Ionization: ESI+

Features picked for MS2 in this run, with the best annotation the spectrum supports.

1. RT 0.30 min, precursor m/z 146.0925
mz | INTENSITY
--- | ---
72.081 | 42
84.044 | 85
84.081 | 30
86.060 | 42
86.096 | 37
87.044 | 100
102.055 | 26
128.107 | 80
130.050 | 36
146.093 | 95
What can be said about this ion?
C5H12N3O2+; most likely C5H11N3O2 as [M+H]+. No structure assigned.
Structure candidates for C5H11N3O2 [M+H]+, most likely first: 4-guanidinobutanoic acid, NC(N)=NCCCC(=O)O 27% | something else 73%
Assigned peaks: 72.081 = C4H10N+ (loss of CH2N2O2) | 84.044 = C4H6NO+ (loss of CH6N2O) | 86.060 = C4H8NO+ (loss of CH4N2O) | 87.044 = C4H7O2+ (loss of CH5N3) | 102.055 = C4H8NO2+ (loss of CH4N2) | 146.093 = C5H12N3O2+ precursor

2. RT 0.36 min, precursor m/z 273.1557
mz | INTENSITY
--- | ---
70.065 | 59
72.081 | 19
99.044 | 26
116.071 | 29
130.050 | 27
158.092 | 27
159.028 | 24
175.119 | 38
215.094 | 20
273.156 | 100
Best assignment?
C11H21N4O4+; most likely C11H20N4O4 as [M+H]+. No structure assigned. Class: Carboxylic acids and derivatives.
Structure candidates for C11H20N4O4 [M+H]+, most likely first: CC(=O)CCC(=O)NC(CCCNC(=N)N)C(=O)O (in silico) 12% | something else 88%
Assigned peaks: 70.065 = C4H8N+ | 72.081 = C4H10N+ | 99.044 = C5H7O2+ | 116.071 = C5H10NO2+ | 130.050 = C5H8NO3+ | 158.092 = C6H12N3O2+ | 159.028 = C4H5N3O4+• | 175.119 = C6H15N4O2+ (loss of C5H6O2) | 273.156 = C11H21N4O4+ precursor

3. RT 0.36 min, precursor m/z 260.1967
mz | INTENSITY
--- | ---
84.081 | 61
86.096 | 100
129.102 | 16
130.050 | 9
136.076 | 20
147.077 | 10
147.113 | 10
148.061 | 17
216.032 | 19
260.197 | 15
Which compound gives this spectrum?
C12H25N3O3, [M+H]+: Lysyl-Isoleucine or an isomer (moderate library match). CCC(C)C(NC(=O)C(N)CCCCN)C(=O)O. Belongs to Carboxylic acids and derivatives.
Assigned peaks: 84.081 = C5H10N+ | 86.096 = C5H12N+ | 129.102 = C6H13N2O+ | 130.050 = C5H8NO3+ | 147.077 = C5H11N2O3+ | 147.113 = C6H15N2O2+ | 260.197 = C12H26N3O3+ precursor

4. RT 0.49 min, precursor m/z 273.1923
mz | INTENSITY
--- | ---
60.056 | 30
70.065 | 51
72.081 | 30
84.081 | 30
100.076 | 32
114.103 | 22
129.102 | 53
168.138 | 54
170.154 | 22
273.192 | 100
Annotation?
Best ion formula, uncertain: C12H25N4O3+. Class: Carboxylic acids and derivatives.
Assigned peaks: 70.065 = C4H8N+ | 72.081 = C4H10N+ | 84.081 = C5H10N+ | 100.076 = C5H10NO+ | 114.103 = C5H12N3+ | 129.102 = C6H13N2O+ | 168.138 = C10H18NO+ | 170.154 = C10H20NO+ | 273.192 = C12H25N4O3+ precursor

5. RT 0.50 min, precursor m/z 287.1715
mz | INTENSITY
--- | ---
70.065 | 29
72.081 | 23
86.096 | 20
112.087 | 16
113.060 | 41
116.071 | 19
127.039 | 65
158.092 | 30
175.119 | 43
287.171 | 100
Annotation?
C12H23N4O4+; most likely C12H22N4O4 as [M+H]+. No structure assigned. Class: Carboxylic acids and derivatives.
Structure candidates for C12H22N4O4 [M+H]+, most likely first: CC(=O)CCCC(=O)NC(CCCNC(=N)N)C(=O)O (in silico) 12% | CCC(=O)CCC(=O)NC(CCCNC(=N)N)C(=O)O (in silico) 3% | something else 85%
Assigned peaks: 70.065 = C4H8N+ | 72.081 = C4H10N+ | 86.096 = C5H12N+ | 112.087 = C5H10N3+ | 113.060 = C6H9O2+ | 116.071 = C5H10NO2+ | 127.039 = C6H7O3+ | 158.092 = C6H12N3O2+ | 175.119 = C6H15N4O2+ | 287.171 = C12H23N4O4+ precursor
